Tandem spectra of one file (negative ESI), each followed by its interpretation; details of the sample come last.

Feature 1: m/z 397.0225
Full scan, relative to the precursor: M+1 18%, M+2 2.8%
Dominant | 397.0231 [precursor]	317.0658 [C16H13O7- loss of SO3]
Major | 261.0070 [C9H9O7S-]
Minor | 299.0555 [C16H11O6- loss of H2O4S]	289.0711 [C15H13O6-]	284.0321	163.0034
Identity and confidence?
Ion formula C16H13O10S-; adduct and structure open. Likely class: Flavonoids. Eluted at 3.6 min. Collision energy 30.

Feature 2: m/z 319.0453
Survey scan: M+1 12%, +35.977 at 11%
Dominant | 193.0138 [C9H5O5-]
Major | 175.0033	125.0243 [C6H5O3-]
Minor | 301.0344 [C15H9O7- loss of H2O]	257.0447 [C14H9O5- loss of CH2O3]	233.0450 [C12H9O5- loss of C3H2O3]	215.0345 [C12H7O4-]	191.0347 [C10H7O4-]	178.9983	167.0350 [C8H7O4-]	165.0187 [C8H5O4-]	158.8468	153.0190 [C7H5O4-]	151.0031	79.9573
Trace | 181.0135 [C8H5O5-]	80.9653	75.0086 [C2H3O3-]
Identity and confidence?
Ion formula C15H11O8-; adduct and structure open. Eluted at 3.6 min. Collision energy 30.

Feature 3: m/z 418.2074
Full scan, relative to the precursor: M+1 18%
Dominant | 418.2070 [precursor]
Major | 74.0246 [C2H4NO2-]
Minor | 238.1443 [C13H20NO3-]	89.0242 [C3H5O3-]
Trace | 240.1599 [C13H22NO3-]	119.0347 [C4H7O4-]	113.0243 [C5H5O3-]	101.0242 [C4H5O3-]	71.0137 [C3H3O2-]	59.0137 [C2H3O2-]
What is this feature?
Likely formula C19H33NO9 ([M-H]-, ion C19H32NO9-). Eluted at 3.6 min. Collision energy 30.

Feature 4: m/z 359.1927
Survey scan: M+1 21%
Dominant | 342.1661 [C15H24N3O6- loss of NH3]	312.1556 [C14H22N3O5- loss of CH5NO]
Major | 280.1662 [C14H22N3O3- loss of CH5NO3]	268.1662 [C13H22N3O3- loss of C2H5NO3]	104.0351 [C3H6NO3-]
Minor | 255.1348 [C12H19N2O4-]	254.1873 [C13H24N3O2-]	251.1417	250.1557 [C13H20N3O2-]	211.1438	197.0930 [C9H13N2O3-]	141.0667 [C6H9N2O2-]	124.0074	115.0872 [C5H11N2O-]	100.0042 [C3H2NO3-]	80.9654	79.9571	74.0248 [C2H4NO2-]
Trace | 286.1757	254.1545	113.0242 [C5H5O3-]
Which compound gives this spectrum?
Likely formula C15H28N4O6 ([M-H]-, ion C15H27N4O6-). Eluted at 3.6 min. Collision energy 30.

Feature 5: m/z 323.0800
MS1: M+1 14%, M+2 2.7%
Dominant | 197.1179 [C11H17O3-]	80.9650 [HO3S-]
Major | 323.0785 [precursor]	162.8387
Minor | 279.0899 [C11H19O6S- loss of CO2]	241.1077 [C12H17O5- loss of H2O3S]	194.0469
Trace | 287.1867
Which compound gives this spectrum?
Likely formula C12H20O8S ([M-H]-, ion C12H19O8S-). Eluted at 3.6 min. Collision energy 30.

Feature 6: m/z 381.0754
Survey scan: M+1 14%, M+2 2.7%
Dominant | 255.1131 [C15H15N2O2-]
Minor | 301.0346 [C15H9O7- loss of CH8N2S]	80.9650 [HO3S-]	79.9572
Trace | 301.1179 [C16H17N2O4- loss of SO3]	257.1289 [C15H17N2O2-]
Best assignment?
Ion C16H17N2O7S-; neutral C16H18N2O7S, RDBE 9; structure open. Eluted at 3.6 min. Collision energy 30.

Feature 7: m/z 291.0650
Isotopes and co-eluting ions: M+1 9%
Dominant | 213.0877 [C9H13N2O4- loss of CH2O2S]
Major | 170.0456 [C7H8NO4-]	128.0351 [C5H6NO3-]	126.0559 [C6H8NO2-]	120.0123 [C3H6NO2S-]	86.0246 [C3H4NO2-]
Minor | 291.0613	257.0766 [C10H13N2O6- loss of H2S]	171.0774 [C7H11N2O3-]	153.0665 [C7H9N2O2-]	80.9650 [HO3S-]
Trace | 273.0545 [C10H13N2O5S- loss of H2O]
What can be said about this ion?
Ion formula C10H15N2O6S-; adduct and structure open. Eluted at 3.6 min. Collision energy 30.

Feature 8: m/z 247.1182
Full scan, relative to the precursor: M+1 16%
Dominant | 247.1183 [precursor]	75.0087 [C2H3O3-]
Minor | 171.1022 [C9H15O3- loss of C2H4O3]	80.9650	79.9573
Trace | 201.1129 [C10H17O4- loss of CH2O2]	185.1177 [C10H17O3- loss of CH2O3]	173.0817 [C8H13O4- loss of C3H6O2]	167.0346 [C8H7O4- loss of C3H12O2]	124.0073
Which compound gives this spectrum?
Ion formula C11H19O6-; adduct and structure open. Eluted at 3.6 min. Collision energy 30.

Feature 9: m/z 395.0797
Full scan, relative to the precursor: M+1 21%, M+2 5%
Dominant | 395.0797 [precursor]	315.1229 [C18H19O5- loss of SO3]
Trace | 241.1230 [C16H17O2-]
Identity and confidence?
Likely formula C18H20O8S ([M-H]-, ion C18H19O8S-). Eluted at 3.6 min. Collision energy 30.

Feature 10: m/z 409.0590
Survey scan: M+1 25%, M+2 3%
Dominant | 409.0587 [precursor]	329.1023 [C18H17O6- loss of SO3]
Minor | 123.0450 [C7H7O2-]
Best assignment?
Likely formula C18H18O9S ([M-H]-, ion C18H17O9S-). Eluted at 3.6 min. Collision energy 30.

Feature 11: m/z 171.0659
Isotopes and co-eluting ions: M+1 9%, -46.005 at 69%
Dominant | 127.0762 [C7H11O2- loss of CO2]
Minor | 171.0659 [precursor]	109.0657 [C7H9O- loss of CH2O3]
What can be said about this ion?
Ion formula C8H11O4-; adduct and structure open. This ion alone may not settle the call. Eluted at 3.6 min. Collision energy 30.

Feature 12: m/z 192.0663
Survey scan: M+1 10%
Dominant | 74.0246 [C2H4NO2-]
Trace | 192.0663 [precursor]
What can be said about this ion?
Ion formula C10H10NO3-; adduct and structure open. Eluted at 3.7 min. Collision energy 30.

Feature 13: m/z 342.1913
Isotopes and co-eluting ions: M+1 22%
Dominant | 199.0972 [C10H15O4-]
Major | 155.1075 [C9H15O2-]	137.0970 [C9H13O-]
Minor | 305.9959	213.1126 [C11H17O4-]	181.0868 [C10H13O3-]
Trace | 124.0075
Which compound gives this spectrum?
[M-H]- of CAR 10:2;O2, C17H29NO6. Eluted at 3.7 min. Collision energy 30.

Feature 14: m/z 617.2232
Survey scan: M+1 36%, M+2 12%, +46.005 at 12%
Dominant | 491.1699 [C28H27O8-]	195.0659 [C10H11O4-]	165.0553 [C9H9O3-]
Major | 403.1386 [C21H23O8-]	391.1388 [C20H23O8-]	355.1178 [C20H19O6-]	343.1177 [C19H19O6-]
Minor | 539.1909 [C29H31O10- loss of C2H6O3]	521.1802 [C29H29O9- loss of C2H8O4]	492.1730	340.0946	150.0320
What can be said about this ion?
Likely formula C31H38O13 ([M-H]-, ion C31H37O13-). Eluted at 3.7 min. Collision energy 30.
Possible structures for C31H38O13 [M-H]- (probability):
COc1cc(C(O)C(CO)Oc2c(OC)cc(C3Oc4c(OC)cc(C(O)C(O)CO)cc4C3CO)cc2OC)ccc1O, p=0.49
other, p=0.51

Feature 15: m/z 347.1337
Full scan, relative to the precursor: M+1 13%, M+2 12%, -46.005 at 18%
Dominant | 347.1348 [precursor]
Major | 113.0242 [C5H5O3-]	85.0293 [C4H5O2-]	75.0087 [C2H3O3-]
Minor | 329.1249	175.0253 [C6H7O6-]	171.1024 [C9H15O3-]	124.0073	80.9652	71.0140 [C3H3O2-]	61.9885
Trace | 296.0905 [C14H16O7-•]	287.1136 [C13H19O7- loss of C2H4O2]	285.1342 [C14H21O6- loss of CH2O3]	160.0079	157.0150	143.0466	120.0132	99.0088 [C4H3O3-]	95.0140 [C5H3O2-]	79.9569	59.0141 [C2H3O2-]
Best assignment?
Ion formula C15H23O9-; adduct and structure open. Eluted at 3.7 min. Collision energy 30.

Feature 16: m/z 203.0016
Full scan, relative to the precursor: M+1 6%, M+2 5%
Dominant | 203.0016 [precursor]	123.0449 [C7H7O2- loss of SO3]
Minor | 80.9650 [HO3S-]	79.9573
Which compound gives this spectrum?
Likely formula C7H8O5S ([M-H]-, ion C7H7O5S-). Eluted at 3.7 min. Collision energy 30.

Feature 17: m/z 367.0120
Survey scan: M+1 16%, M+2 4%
Dominant | 287.0553 [C15H11O6- loss of SO3]
Major | 367.0122 [precursor]	269.0451 [C15H9O5- loss of H2O4S]	259.0607 [C14H11O5-]	230.9964 [C8H7O6S-]
Minor | 163.0034
Trace | 285.1239	177.0190 [C9H5O4-]
Annotation?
Likely formula C15H12O9S ([M-H]-, ion C15H11O9S-). Eluted at 3.7 min. Collision energy 30.

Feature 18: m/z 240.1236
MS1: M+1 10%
Dominant | 74.0246 [C2H4NO2-]
Major | 240.1237 [precursor]
Minor | 79.9573
Trace | 222.1139 [C12H16NO3- loss of H2O]	80.9651
What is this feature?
Likely formula C12H19NO4 ([M-H]-, ion C12H18NO4-). Eluted at 3.7 min. Collision energy 30.

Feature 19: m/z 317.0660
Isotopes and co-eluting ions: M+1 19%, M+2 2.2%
Dominant | 317.0659 [precursor]	284.0321 [C15H8O6-•]	163.0033
Major | 299.0555 [C16H11O6- loss of H2O]	274.0478 [C14H10O6-•]	164.0111	136.0164 [C7H4O3-•]	135.0085
Minor | 289.0713 [C15H13O6- loss of CO]	258.0530	181.0503 [C9H9O4-]	179.0346 [C9H7O4-]	157.0139 [C6H5O5-]	153.0555 [C8H9O3-]	138.0321	109.0294 [C6H5O2-]	99.0086 [C4H3O3-]	75.0086 [C2H3O3-]
Trace | 256.0375	167.0347 [C8H7O4-]	166.0267	153.0194 [C7H5O4-]
Best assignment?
Ion formula C16H13O7-; adduct and structure open. Eluted at 3.7 min. Collision energy 30.

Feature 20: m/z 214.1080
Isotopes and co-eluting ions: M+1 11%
Dominant | 214.1082 [precursor]	74.0247 [C2H4NO2-]
Minor | 116.0352 [C4H6NO3- loss of C6H10O]
Trace | 171.1021 [C9H15O3- loss of HNCO]
What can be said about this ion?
Likely formula C10H17NO4 ([M-H]-, ion C10H16NO4-). Eluted at 3.7 min. Collision energy 30.

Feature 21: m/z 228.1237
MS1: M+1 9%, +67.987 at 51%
Dominant | 74.0246 [C2H4NO2-]
Major | 228.1236 [precursor]
Minor | 184.1337 [C10H18NO2- loss of CO2]
Trace | 80.9651
What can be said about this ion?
Likely formula C11H19NO4 ([M-H]-, ion C11H18NO4-). Eluted at 3.7 min. Collision energy 30.
Possible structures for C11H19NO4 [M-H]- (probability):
CCC(=O)CCCCCC(=O)NCC(=O)O (in silico), p=0.12
other, p=0.88

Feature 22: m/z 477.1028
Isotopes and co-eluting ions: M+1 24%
Dominant | 273.0762 [C15H13O5-]
Minor | 301.0713 [C16H13O6-]	179.0346 [C9H7O4-]	160.8418	113.0242 [C5H5O3-]	85.0294 [C4H5O2-]
Best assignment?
Likely formula C22H22O12 ([M-H]-, ion C22H21O12-). Eluted at 3.7 min. Collision energy 30.

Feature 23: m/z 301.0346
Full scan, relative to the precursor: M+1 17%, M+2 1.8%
Dominant | 301.0345 [precursor]
Major | 163.0033
Minor | 165.0190 [C8H5O4-]	137.0241 [C7H5O3-]	135.0085
Trace | 273.0401	153.0190 [C7H5O4-]
Identity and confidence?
Level 2: Robinetin | C15H10O7 | [M-H]- | O=c1c(O)c(-c2cc(O)c(O)c(O)c2)oc2cc(O)ccc12. Eluted at 3.7 min. Collision energy 30.

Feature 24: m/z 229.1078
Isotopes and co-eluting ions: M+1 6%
Dominant | 73.0294 [C3H5O2-]
Major | 229.1077 [precursor]	185.1181 [C10H17O3- loss of CO2]
Minor | 211.0975 [C11H15O4- loss of H2O]	193.0870 [C11H13O3- loss of 2 H2O]	167.1070 [C10H15O2- loss of CH2O3]	155.0712 [C8H11O3- loss of C3H6O2]	99.0087 [C4H3O3-]	80.9649	79.9571
Trace | 74.0247
Best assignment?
Likely formula C11H18O5 ([M-H]-, ion C11H17O5-). Eluted at 3.7 min. Collision energy 30.

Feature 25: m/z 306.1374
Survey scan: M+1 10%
Dominant | 306.1380 [precursor]
Minor | 124.0072 [C2H6NO3S-]
Trace | 259.7236	224.9567	219.1055 [C10H19O3S- loss of C3H5NO2]	185.1180 [C10H17O3-]	159.0840 [C8H15OS-]	120.0124 [C3H6NO2S-]	96.9599 [HO4S-]	80.9648 [HO3S-]	79.9571	61.9884	59.0137 [C2H3O2-]
Annotation?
Ion formula C13H24NO5S-; adduct and structure open. Eluted at 3.7 min. Collision energy 30.

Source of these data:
Source: Mus musculus
MS platform: Thermo Orbitrap Exploris 120
Dose: 0 mg/kg
Extract: 80% methanol-water
Treatment: saline control (gavage)
Material: ileal contents
Time: 8 weeks
Strain: C57BL/6J
Title: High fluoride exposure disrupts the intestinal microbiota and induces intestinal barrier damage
